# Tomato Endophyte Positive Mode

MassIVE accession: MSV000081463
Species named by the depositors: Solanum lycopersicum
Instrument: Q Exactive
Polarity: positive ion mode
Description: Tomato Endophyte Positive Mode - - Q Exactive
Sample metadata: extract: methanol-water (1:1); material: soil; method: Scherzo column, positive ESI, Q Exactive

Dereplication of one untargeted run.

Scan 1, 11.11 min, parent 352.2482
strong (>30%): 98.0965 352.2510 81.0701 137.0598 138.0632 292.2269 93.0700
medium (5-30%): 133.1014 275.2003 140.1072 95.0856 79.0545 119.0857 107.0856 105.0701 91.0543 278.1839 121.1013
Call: No confident match or formula.

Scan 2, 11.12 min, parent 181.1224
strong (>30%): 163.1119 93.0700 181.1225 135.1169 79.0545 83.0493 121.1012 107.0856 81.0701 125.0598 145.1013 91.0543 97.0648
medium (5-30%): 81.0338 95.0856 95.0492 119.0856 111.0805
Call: Ion formula C11H17O2+; adduct and structure open. Estimated probability 1.00.
Fragment ions: 181.1225 = C11H17O2+ (precursor); 163.1119 = C11H15O+ (loss of H2O); 145.1013 = C11H13+ (loss of 2 H2O); 135.1169 = C10H15+ (loss of CH2O2); 125.0598 = C7H9O2+ (loss of C4H8); 121.1012 = C9H13+ (loss of C2H4O2); 119.0856 = C9H11+ (loss of C2H6O2); 111.0805 = C7H11O+ (loss of C4H6O); 107.0856 = C8H11+ (loss of C3H6O2); 97.0648 = C6H9O+ (loss of C5H8O); 95.0856 = C7H11+ (loss of C4H6O2); 95.0492 = C6H7O+ (loss of C5H10O); 93.0700 = C7H9+ (loss of C4H8O2); 91.0543 = C7H7+ (loss of C4H10O2); 83.0493 = C5H7O+ (loss of C6H10O); 81.0701 = C6H9+; 81.0338 = C5H5O+; 79.0545 = C6H7+

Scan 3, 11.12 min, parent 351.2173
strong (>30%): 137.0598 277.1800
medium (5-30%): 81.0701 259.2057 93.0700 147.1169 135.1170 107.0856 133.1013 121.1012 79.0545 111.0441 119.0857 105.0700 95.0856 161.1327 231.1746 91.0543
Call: Ion formula C20H31O5+; adduct and structure open. Estimated probability 0.98.
Fragment ions: 277.1800 = C17H25O3+ (loss of C3H6O2); 259.2057 = C18H27O+ (loss of C2H4O4); 231.1746 = C16H23O+; 161.1327 = C12H17+; 147.1169 = C11H15+; 137.0598 = C8H9O2+; 135.1170 = C10H15+; 133.1013 = C10H13+; 121.1012 = C9H13+; 119.0857 = C9H11+; 111.0441 = C6H7O2+; 107.0856 = C8H11+; 105.0700 = C8H9+; 95.0856 = C7H11+; 93.0700 = C7H9+; 91.0543 = C7H7+; 81.0701 = C6H9+; 79.0545 = C6H7+

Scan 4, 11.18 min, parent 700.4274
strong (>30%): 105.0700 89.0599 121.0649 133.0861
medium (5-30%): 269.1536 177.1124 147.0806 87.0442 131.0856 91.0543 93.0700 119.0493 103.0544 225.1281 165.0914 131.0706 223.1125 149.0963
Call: Ion C36H62NO12+, likely [M+NH4]+ of C36H58O12; structure open. Estimated probability 0.96.
Fragment ions: 269.1536 = C18H21O2+; 225.1281 = C16H17O+; 223.1125 = C16H15O+; 177.1124 = C8H17O4+; 165.0914 = C10H13O2+; 149.0963 = C10H13O+; 147.0806 = C10H11O+; 133.0861 = C6H13O3+; 131.0856 = C10H11+; 131.0706 = C6H11O3+; 121.0649 = C8H9O+; 119.0493 = C8H7O+; 105.0700 = C8H9+; 103.0544 = C8H7+; 93.0700 = C7H9+; 91.0543 = C7H7+; 89.0599 = C4H9O2+; 87.0442 = C4H7O2+

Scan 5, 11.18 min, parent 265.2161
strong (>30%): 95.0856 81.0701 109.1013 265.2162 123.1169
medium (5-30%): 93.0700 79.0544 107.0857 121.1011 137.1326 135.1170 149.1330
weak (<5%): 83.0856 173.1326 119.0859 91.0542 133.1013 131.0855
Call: Ion formula C17H29O2+; adduct and structure open. Likely class: Fatty Acyls. Estimated probability 1.00.
Fragment ions: 265.2162 = C17H29O2+ (precursor); 149.1330 = C11H17+; 137.1326 = C10H17+; 135.1170 = C10H15+; 133.1013 = C10H13+; 131.0855 = C10H11+; 123.1169 = C9H15+; 121.1011 = C9H13+; 119.0859 = C9H11+; 109.1013 = C8H13+; 107.0857 = C8H11+; 95.0856 = C7H11+; 93.0700 = C7H9+; 91.0542 = C7H7+; 83.0856 = C6H11+; 81.0701 = C6H9+; 79.0544 = C6H7+

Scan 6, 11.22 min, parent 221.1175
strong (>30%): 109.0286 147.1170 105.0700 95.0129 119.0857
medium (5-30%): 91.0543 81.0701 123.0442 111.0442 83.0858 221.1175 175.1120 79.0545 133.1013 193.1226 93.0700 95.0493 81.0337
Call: Ion formula C13H17O3+; adduct and structure open. Estimated probability 1.00.
Fragment ions: 221.1175 = C13H17O3+ (precursor); 193.1226 = C12H17O2+ (loss of CO); 175.1120 = C12H15O+ (loss of CH2O2); 147.1170 = C11H15+ (loss of C2H2O3); 133.1013 = C10H13+ (loss of C3H4O3); 123.0442 = C7H7O2+ (loss of C6H10O); 119.0857 = C9H11+; 111.0442 = C6H7O2+; 109.0286 = C6H5O2+; 105.0700 = C8H9+; 95.0493 = C6H7O+; 95.0129 = C5H3O2+; 93.0700 = C7H9+; 91.0543 = C7H7+; 83.0858 = C6H11+; 81.0701 = C6H9+; 81.0337 = C5H5O+; 79.0545 = C6H7+

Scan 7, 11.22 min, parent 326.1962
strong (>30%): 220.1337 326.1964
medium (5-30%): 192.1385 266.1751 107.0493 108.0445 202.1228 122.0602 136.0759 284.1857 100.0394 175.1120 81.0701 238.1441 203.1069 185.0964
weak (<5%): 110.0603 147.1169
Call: Ion formula probably C17H28NO5+. Estimated probability 0.87.
Fragment ions: 326.1964 = C17H28NO5+ (precursor); 284.1857 = C15H26NO4+ (loss of C2H2O); 266.1751 = C15H24NO3+ (loss of C2H4O2); 238.1441 = C13H20NO3+ (loss of C4H8O2); 220.1337 = C13H18NO2+; 192.1385 = C12H18NO+; 175.1120 = C12H15O+; 147.1169 = C11H15+; 136.0759 = C8H10NO+; 122.0602 = C7H8NO+; 110.0603 = C6H8NO+; 108.0445 = C6H6NO+; 107.0493 = C7H7O+; 100.0394 = C4H6NO2+; 81.0701 = C6H9+

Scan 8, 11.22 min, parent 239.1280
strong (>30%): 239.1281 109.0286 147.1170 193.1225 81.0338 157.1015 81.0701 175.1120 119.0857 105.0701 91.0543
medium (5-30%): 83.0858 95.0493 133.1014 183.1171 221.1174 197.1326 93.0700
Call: Ion formula C13H19O4+; adduct and structure open. Estimated probability 1.00.
Fragment ions: 239.1281 = C13H19O4+ (precursor); 221.1174 = C13H17O3+ (loss of H2O); 193.1225 = C12H17O2+ (loss of CH2O2); 175.1120 = C12H15O+ (loss of CH2O2 + H2O); 157.1015 = C12H13+ (loss of CH6O4); 147.1170 = C11H15+ (loss of C2H4O4); 133.1014 = C10H13+; 119.0857 = C9H11+; 109.0286 = C6H5O2+; 105.0701 = C8H9+; 95.0493 = C6H7O+; 93.0700 = C7H9+; 91.0543 = C7H7+; 83.0858 = C6H11+; 81.0701 = C6H9+; 81.0338 = C5H5O+

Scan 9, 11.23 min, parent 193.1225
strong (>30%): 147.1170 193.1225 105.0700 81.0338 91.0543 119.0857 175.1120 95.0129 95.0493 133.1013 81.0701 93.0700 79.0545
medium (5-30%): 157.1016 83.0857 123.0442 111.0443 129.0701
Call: Ion formula C12H17O2+; adduct and structure open. Possibly formed in the source. Estimated probability 1.00. May be an in-source fragment of 6.
Fragment ions: 193.1225 = C12H17O2+ (precursor); 175.1120 = C12H15O+ (loss of H2O); 157.1016 = C12H13+ (loss of 2 H2O); 147.1170 = C11H15+ (loss of CH2O2); 133.1013 = C10H13+ (loss of C2H4O2); 129.0701 = C10H9+ (loss of C2H8O2); 123.0442 = C7H7O2+ (loss of C5H10); 119.0857 = C9H11+ (loss of C3H6O2); 111.0443 = C6H7O2+ (loss of C6H10); 105.0700 = C8H9+ (loss of C4H8O2); 95.0493 = C6H7O+ (loss of C6H10O); 95.0129 = C5H3O2+ (loss of C7H14); 93.0700 = C7H9+; 91.0543 = C7H7+; 83.0857 = C6H11+; 81.0701 = C6H9+; 81.0338 = C5H5O+; 79.0545 = C6H7+

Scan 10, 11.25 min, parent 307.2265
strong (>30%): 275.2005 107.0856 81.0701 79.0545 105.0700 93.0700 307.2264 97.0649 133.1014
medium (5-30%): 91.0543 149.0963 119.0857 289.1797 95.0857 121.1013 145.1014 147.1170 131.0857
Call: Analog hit: FA 18:2;O3 | [M+H-2H2O]+ | delta +14.0157 | +CH2. That gives C19H31O3+. Likely change: one more CH2 (methylated form or homolog).
Fragment ions: 307.2264 = C19H31O3+ (precursor); 275.2005 = C18H27O2+ (loss of CH4O); 149.0963 = C10H13O+; 147.1170 = C11H15+; 145.1014 = C11H13+; 133.1014 = C10H13+; 131.0857 = C10H11+; 121.1013 = C9H13+; 119.0857 = C9H11+; 107.0856 = C8H11+; 105.0700 = C8H9+; 97.0649 = C6H9O+; 95.0857 = C7H11+; 93.0700 = C7H9+; 91.0543 = C7H7+; 81.0701 = C6H9+; 79.0545 = C6H7+

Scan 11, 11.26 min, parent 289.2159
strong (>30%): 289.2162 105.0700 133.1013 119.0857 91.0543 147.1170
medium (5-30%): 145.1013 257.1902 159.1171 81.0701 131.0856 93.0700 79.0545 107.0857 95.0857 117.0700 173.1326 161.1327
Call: Ion formula C19H29O2+; adduct and structure open. Estimated probability 1.00.
Fragment ions: 289.2162 = C19H29O2+ (precursor); 257.1902 = C18H25O+ (loss of CH4O); 173.1326 = C13H17+; 161.1327 = C12H17+; 159.1171 = C12H15+; 147.1170 = C11H15+; 145.1013 = C11H13+; 133.1013 = C10H13+; 131.0856 = C10H11+; 119.0857 = C9H11+; 117.0700 = C9H9+; 107.0857 = C8H11+; 105.0700 = C8H9+; 95.0857 = C7H11+; 93.0700 = C7H9+; 91.0543 = C7H7+; 81.0701 = C6H9+; 79.0545 = C6H7+

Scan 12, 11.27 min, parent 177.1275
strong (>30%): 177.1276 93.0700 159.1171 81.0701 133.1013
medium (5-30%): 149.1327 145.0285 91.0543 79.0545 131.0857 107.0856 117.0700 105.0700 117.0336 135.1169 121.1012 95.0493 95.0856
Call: Ion formula C12H17O+; adduct and structure open. Estimated probability 1.00.
Fragment ions: 177.1276 = C12H17O+ (precursor); 159.1171 = C12H15+ (loss of H2O); 149.1327 = C11H17+ (loss of CO); 135.1169 = C10H15+ (loss of C2H2O); 133.1013 = C10H13+ (loss of C2H4O); 131.0857 = C10H11+ (loss of C2H6O); 121.1012 = C9H13+ (loss of C3H4O); 117.0700 = C9H9+ (loss of C3H8O); 107.0856 = C8H11+ (loss of C4H6O); 105.0700 = C8H9+ (loss of C4H8O); 95.0856 = C7H11+ (loss of C5H6O); 95.0493 = C6H7O+ (loss of C6H10); 93.0700 = C7H9+ (loss of C5H8O); 91.0543 = C7H7+ (loss of C5H10O); 81.0701 = C6H9+ (loss of C6H8O); 79.0545 = C6H7+ (loss of C6H10O)

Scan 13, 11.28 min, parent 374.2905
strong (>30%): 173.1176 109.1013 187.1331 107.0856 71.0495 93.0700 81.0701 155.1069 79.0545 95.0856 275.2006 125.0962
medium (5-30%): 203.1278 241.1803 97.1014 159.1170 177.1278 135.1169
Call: Ion C20H40NO5+, likely [M+NH4]+ of C20H36O5; structure open. Estimated probability 0.96.
Fragment ions: 275.2006 = C18H27O2+ (loss of C2H13NO3); 241.1803 = C14H25O3+; 203.1278 = C10H19O4+; 187.1331 = C10H19O3+; 177.1278 = C12H17O+; 173.1176 = C9H17O3+; 159.1170 = C12H15+; 155.1069 = C9H15O2+; 135.1169 = C10H15+; 125.0962 = C8H13O+; 109.1013 = C8H13+; 107.0856 = C8H11+; 97.1014 = C7H13+; 95.0856 = C7H11+; 93.0700 = C7H9+; 81.0701 = C6H9+; 79.0545 = C6H7+; 71.0495 = C4H7O+

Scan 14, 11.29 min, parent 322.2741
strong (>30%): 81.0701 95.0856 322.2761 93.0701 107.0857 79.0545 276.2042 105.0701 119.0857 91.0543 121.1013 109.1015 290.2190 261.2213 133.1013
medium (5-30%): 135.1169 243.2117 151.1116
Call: Ion formula C20H36NO2+; adduct and structure open. Estimated probability 1.00.
Fragment ions: 322.2761 = C20H36NO2+ (precursor); 261.2213 = C18H29O+ (loss of C2H7NO); 243.2117 = C18H27+ (loss of C2H9NO2); 151.1116 = C10H15O+; 135.1169 = C10H15+; 133.1013 = C10H13+; 121.1013 = C9H13+; 119.0857 = C9H11+; 109.1015 = C8H13+; 107.0857 = C8H11+; 105.0701 = C8H9+; 95.0856 = C7H11+; 93.0701 = C7H9+; 91.0543 = C7H7+; 81.0701 = C6H9+; 79.0545 = C6H7+

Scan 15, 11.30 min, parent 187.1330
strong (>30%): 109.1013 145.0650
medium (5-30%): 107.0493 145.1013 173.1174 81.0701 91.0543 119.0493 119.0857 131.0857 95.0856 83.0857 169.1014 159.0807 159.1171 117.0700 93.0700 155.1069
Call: Ion C10H19O3+, likely [M+H]+ of C10H18O3; structure open. Estimated probability 0.93.
Ranked candidates for C10H18O3 [M+H]+: Methyl 9-oxononanoate, COC(=O)CCCCCCCC=O 0.28; none of these 0.72
Fragment ions: 173.1174 = C9H17O3+ (loss of CH2); 155.1069 = C9H15O2+ (loss of CH4O); 119.0857 = C9H11+ (loss of CH8O3); 117.0700 = C9H9+ (loss of CH10O3); 109.1013 = C8H13+ (loss of C2H6O3); 107.0493 = C7H7O+ (loss of C3H12O2); 95.0856 = C7H11+ (loss of C3H8O3); 93.0700 = C7H9+ (loss of C3H10O3); 91.0543 = C7H7+ (loss of C3H12O3); 83.0857 = C6H11+; 81.0701 = C6H9+

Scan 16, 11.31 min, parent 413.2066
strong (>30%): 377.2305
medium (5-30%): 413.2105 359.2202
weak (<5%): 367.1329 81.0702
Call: Ion C20H35ClNaO5+, likely [M+Na]+ of C20H35ClO5; structure open. Estimated probability 0.94.
Ranked candidates for C20H35ClO5 [M+Na]+: CCCCC(O)C(O)C=CC1C(O)CC(Cl)C1CCCCCCC(=O)O (in silico) 0.13; CC(O)CCCC(O)C=CC1C(O)CC(Cl)C1CCCCCCC(=O)O 0.05; none of these 0.82
Fragment ions: 413.2105 = C20H35ClNaO5+ (precursor); 377.2305 = C20H34NaO5+ (loss of HCl); 81.0702 = C6H9+

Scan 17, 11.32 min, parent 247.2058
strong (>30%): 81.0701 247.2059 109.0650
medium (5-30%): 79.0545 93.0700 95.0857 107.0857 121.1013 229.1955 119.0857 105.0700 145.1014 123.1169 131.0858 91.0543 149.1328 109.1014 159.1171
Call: Ion formula C17H27O+; adduct and structure open. Estimated probability 1.00.
Fragment ions: 247.2059 = C17H27O+ (precursor); 229.1955 = C17H25+ (loss of H2O); 159.1171 = C12H15+ (loss of C5H12O); 149.1328 = C11H17+ (loss of C6H10O); 145.1014 = C11H13+; 131.0858 = C10H11+; 123.1169 = C9H15+; 121.1013 = C9H13+; 119.0857 = C9H11+; 109.1014 = C8H13+; 109.0650 = C7H9O+; 107.0857 = C8H11+; 105.0700 = C8H9+; 95.0857 = C7H11+; 93.0700 = C7H9+; 91.0543 = C7H7+; 81.0701 = C6H9+; 79.0545 = C6H7+

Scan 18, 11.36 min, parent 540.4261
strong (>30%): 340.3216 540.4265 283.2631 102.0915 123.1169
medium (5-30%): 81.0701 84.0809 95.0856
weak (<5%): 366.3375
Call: Ion formula C31H58NO6+; adduct and structure open. Likely class: Fatty Acyls. Estimated probability 0.99.
Fragment ions: 540.4265 = C31H58NO6+ (precursor); 366.3375 = C23H44NO2+; 340.3216 = C21H42NO2+; 283.2631 = C18H35O2+; 123.1169 = C9H15+; 102.0915 = C5H12NO+; 95.0856 = C7H11+; 84.0809 = C5H10N+; 81.0701 = C6H9+

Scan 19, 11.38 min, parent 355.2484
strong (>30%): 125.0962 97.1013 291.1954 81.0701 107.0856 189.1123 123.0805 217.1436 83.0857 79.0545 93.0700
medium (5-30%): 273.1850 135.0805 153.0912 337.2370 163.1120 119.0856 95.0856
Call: Ion C20H35O5+, likely [M+H]+ of C20H34O5; structure open. Estimated probability 0.97.
Fragment ions: 337.2370 = C20H33O4+ (loss of H2O); 291.1954 = C18H27O3+ (loss of C2H8O2); 273.1850 = C18H25O2+ (loss of C2H10O3); 217.1436 = C11H21O4+; 189.1123 = C9H17O4+; 163.1120 = C11H15O+; 153.0912 = C9H13O2+; 135.0805 = C9H11O+; 125.0962 = C8H13O+; 123.0805 = C8H11O+; 119.0856 = C9H11+; 107.0856 = C8H11+; 97.1013 = C7H13+; 95.0856 = C7H11+; 93.0700 = C7H9+; 83.0857 = C6H11+; 81.0701 = C6H9+; 79.0545 = C6H7+

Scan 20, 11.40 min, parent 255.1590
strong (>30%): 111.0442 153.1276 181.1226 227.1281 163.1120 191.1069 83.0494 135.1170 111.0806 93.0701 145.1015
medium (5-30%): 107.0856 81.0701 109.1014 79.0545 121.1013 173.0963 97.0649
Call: Ion C14H23O4+, likely [M+H]+ of C14H22O4; structure open. Estimated probability 0.97.
Ranked candidates for C14H22O4 [M+H]+: ethyl 7-(3-hydroxy-5-oxocyclopenten-1-yl)heptanoate, CCOC(=O)CCCCCCC1=CC(O)CC1=O 0.05; ethyl 7-(2,5-dioxocyclopentyl)heptanoate, CCOC(=O)CCCCCCC1C(=O)CCC1=O 0.05; none of these 0.90
Fragment ions: 227.1281 = C12H19O4+ (loss of C2H4); 191.1069 = C12H15O2+ (loss of C2H8O2); 181.1226 = C11H17O2+ (loss of C3H6O2); 173.0963 = C12H13O+ (loss of C2H10O3); 163.1120 = C11H15O+ (loss of C3H8O3); 153.1276 = C10H17O+; 145.1015 = C11H13+; 135.1170 = C10H15+; 121.1013 = C9H13+; 111.0806 = C7H11O+; 111.0442 = C6H7O2+; 109.1014 = C8H13+; 107.0856 = C8H11+; 97.0649 = C6H9O+; 93.0701 = C7H9+; 83.0494 = C5H7O+; 81.0701 = C6H9+; 79.0545 = C6H7+

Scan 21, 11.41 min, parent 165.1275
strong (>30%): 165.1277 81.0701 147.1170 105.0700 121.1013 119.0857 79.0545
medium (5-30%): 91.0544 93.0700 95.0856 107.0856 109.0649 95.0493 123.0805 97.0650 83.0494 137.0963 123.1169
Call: Ion formula C11H17O+; adduct and structure open. Likely class: Organooxygen compounds. Estimated probability 1.00.
Fragment ions: 165.1277 = C11H17O+ (precursor); 147.1170 = C11H15+ (loss of H2O); 137.0963 = C9H13O+ (loss of C2H4); 123.1169 = C9H15+ (loss of C2H2O); 123.0805 = C8H11O+ (loss of C3H6); 121.1013 = C9H13+ (loss of C2H4O); 119.0857 = C9H11+ (loss of C2H6O); 109.0649 = C7H9O+ (loss of C4H8); 107.0856 = C8H11+ (loss of C3H6O); 105.0700 = C8H9+ (loss of C3H8O); 97.0650 = C6H9O+ (loss of C5H8); 95.0856 = C7H11+ (loss of C4H6O); 95.0493 = C6H7O+ (loss of C5H10); 93.0700 = C7H9+ (loss of C4H8O); 91.0544 = C7H7+ (loss of C4H10O); 83.0494 = C5H7O+ (loss of C6H10); 81.0701 = C6H9+ (loss of C5H8O); 79.0545 = C6H7+ (loss of C5H10O)

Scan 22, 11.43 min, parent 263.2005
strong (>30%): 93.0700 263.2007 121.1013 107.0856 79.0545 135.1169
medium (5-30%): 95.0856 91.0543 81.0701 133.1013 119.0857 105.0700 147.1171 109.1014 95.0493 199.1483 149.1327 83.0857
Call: Ion formula C17H27O2+; adduct and structure open. Estimated probability 1.00.
Fragment ions: 263.2007 = C17H27O2+ (precursor); 199.1483 = C15H19+ (loss of C2H8O2); 149.1327 = C11H17+; 147.1171 = C11H15+; 135.1169 = C10H15+; 133.1013 = C10H13+; 121.1013 = C9H13+; 119.0857 = C9H11+; 109.1014 = C8H13+; 107.0856 = C8H11+; 105.0700 = C8H9+; 95.0856 = C7H11+; 95.0493 = C6H7O+; 93.0700 = C7H9+; 91.0543 = C7H7+; 83.0857 = C6H11+; 81.0701 = C6H9+; 79.0545 = C6H7+

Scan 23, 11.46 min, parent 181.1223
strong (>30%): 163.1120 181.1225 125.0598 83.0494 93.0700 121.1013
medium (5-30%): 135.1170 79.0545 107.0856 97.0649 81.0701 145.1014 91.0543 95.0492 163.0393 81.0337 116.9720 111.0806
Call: Ion formula C11H17O2+; adduct and structure open. Estimated probability 1.00.
Fragment ions: 181.1225 = C11H17O2+ (precursor); 163.1120 = C11H15O+ (loss of H2O); 145.1014 = C11H13+ (loss of 2 H2O); 135.1170 = C10H15+ (loss of CH2O2); 125.0598 = C7H9O2+ (loss of C4H8); 121.1013 = C9H13+ (loss of C2H4O2); 111.0806 = C7H11O+ (loss of C4H6O); 107.0856 = C8H11+ (loss of C3H6O2); 97.0649 = C6H9O+ (loss of C5H8O); 95.0492 = C6H7O+ (loss of C5H10O); 93.0700 = C7H9+ (loss of C4H8O2); 91.0543 = C7H7+ (loss of C4H10O2); 83.0494 = C5H7O+ (loss of C6H10O); 81.0701 = C6H9+; 81.0337 = C5H5O+; 79.0545 = C6H7+

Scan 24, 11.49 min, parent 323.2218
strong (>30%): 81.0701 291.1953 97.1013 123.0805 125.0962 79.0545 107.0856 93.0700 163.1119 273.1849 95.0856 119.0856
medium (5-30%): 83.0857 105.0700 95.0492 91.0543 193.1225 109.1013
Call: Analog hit: FA 18:3;O2 | [M+H-H2O]+ | delta +30.0106 | +CH2O. Ion formula C19H31O4+. The formula is firmer than the structure.
Fragment ions: 193.1225 = C12H17O2+; 163.1119 = C11H15O+; 125.0962 = C8H13O+; 123.0805 = C8H11O+; 119.0856 = C9H11+; 109.1013 = C8H13+; 107.0856 = C8H11+; 105.0700 = C8H9+; 97.1013 = C7H13+; 95.0856 = C7H11+; 95.0492 = C6H7O+; 93.0700 = C7H9+; 91.0543 = C7H7+; 83.0857 = C6H11+; 81.0701 = C6H9+; 79.0545 = C6H7+

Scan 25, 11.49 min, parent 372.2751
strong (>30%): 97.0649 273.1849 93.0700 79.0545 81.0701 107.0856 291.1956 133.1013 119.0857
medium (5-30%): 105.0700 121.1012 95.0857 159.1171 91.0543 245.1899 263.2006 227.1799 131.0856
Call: Ion C20H38NO5+, likely [M+NH4]+ of C20H34O5; structure open. Estimated probability 0.94.
Fragment ions: 291.1956 = C18H27O3+ (loss of C2H11NO2); 273.1849 = C18H25O2+ (loss of C2H13NO3); 263.2006 = C17H27O2+; 245.1899 = C17H25O+; 227.1799 = C17H23+; 159.1171 = C12H15+; 133.1013 = C10H13+; 131.0856 = C10H11+; 121.1012 = C9H13+; 119.0857 = C9H11+; 107.0856 = C8H11+; 105.0700 = C8H9+; 97.0649 = C6H9O+; 95.0857 = C7H11+; 93.0700 = C7H9+; 91.0543 = C7H7+; 81.0701 = C6H9+; 79.0545 = C6H7+

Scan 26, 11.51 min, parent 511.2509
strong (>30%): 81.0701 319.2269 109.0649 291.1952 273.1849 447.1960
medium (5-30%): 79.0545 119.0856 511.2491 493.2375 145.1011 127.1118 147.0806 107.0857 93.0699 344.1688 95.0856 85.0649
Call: Ion formula C26H39O10+; adduct and structure open. Estimated probability 0.98.
Fragment ions: 511.2491 = C26H39O10+ (precursor); 319.2269 = C20H31O3+; 291.1952 = C18H27O3+; 273.1849 = C18H25O2+; 147.0806 = C10H11O+; 145.1011 = C11H13+; 127.1118 = C8H15O+; 119.0856 = C9H11+; 109.0649 = C7H9O+; 107.0857 = C8H11+; 95.0856 = C7H11+; 93.0699 = C7H9+; 85.0649 = C5H9O+; 81.0701 = C6H9+; 79.0545 = C6H7+

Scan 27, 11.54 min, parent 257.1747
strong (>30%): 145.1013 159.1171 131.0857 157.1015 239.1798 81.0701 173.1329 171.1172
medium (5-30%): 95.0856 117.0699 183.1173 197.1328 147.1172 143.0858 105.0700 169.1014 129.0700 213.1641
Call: Ion C14H25O4+, likely [M+H]+ of C14H24O4; structure open. Estimated probability 0.91.
Fragment ions: 173.1329 = C13H17+ (loss of CH8O4); 171.1172 = C13H15+ (loss of CH10O4); 169.1014 = C13H13+ (loss of CH12O4); 159.1171 = C12H15+ (loss of C2H10O4); 157.1015 = C12H13+; 147.1172 = C11H15+; 145.1013 = C11H13+; 143.0858 = C11H11+; 131.0857 = C10H11+; 129.0700 = C10H9+; 117.0699 = C9H9+; 105.0700 = C8H9+; 95.0856 = C7H11+; 81.0701 = C6H9+

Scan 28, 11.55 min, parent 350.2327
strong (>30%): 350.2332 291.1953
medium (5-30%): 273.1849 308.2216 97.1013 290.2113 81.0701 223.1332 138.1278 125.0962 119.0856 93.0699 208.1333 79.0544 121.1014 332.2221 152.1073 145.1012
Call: Ion formula C20H32NO4+; adduct and structure open. Estimated probability 0.99.
Fragment ions: 350.2332 = C20H32NO4+ (precursor); 332.2221 = C20H30NO3+ (loss of H2O); 308.2216 = C18H30NO3+ (loss of C2H2O); 291.1953 = C18H27O3+ (loss of C2H5NO); 290.2113 = C18H28NO2+ (loss of C2H4O2); 273.1849 = C18H25O2+ (loss of C2H7NO2); 223.1332 = C13H19O3+; 208.1333 = C12H18NO2+; 152.1073 = C9H14NO+; 145.1012 = C11H13+; 138.1278 = C9H16N+; 125.0962 = C8H13O+; 121.1014 = C9H13+; 119.0856 = C9H11+; 97.1013 = C7H13+; 93.0699 = C7H9+; 81.0701 = C6H9+; 79.0544 = C6H7+

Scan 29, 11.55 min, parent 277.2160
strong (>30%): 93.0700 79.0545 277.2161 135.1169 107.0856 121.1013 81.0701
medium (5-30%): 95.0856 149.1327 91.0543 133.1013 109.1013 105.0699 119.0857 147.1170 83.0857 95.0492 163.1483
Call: Ion formula C18H29O2+; adduct and structure open. Estimated probability 1.00.
Fragment ions: 277.2161 = C18H29O2+ (precursor); 163.1483 = C12H19+; 149.1327 = C11H17+; 147.1170 = C11H15+; 135.1169 = C10H15+; 133.1013 = C10H13+; 121.1013 = C9H13+; 119.0857 = C9H11+; 109.1013 = C8H13+; 107.0856 = C8H11+; 105.0699 = C8H9+; 95.0856 = C7H11+; 95.0492 = C6H7O+; 93.0700 = C7H9+; 91.0543 = C7H7+; 83.0857 = C6H11+; 81.0701 = C6H9+; 79.0545 = C6H7+
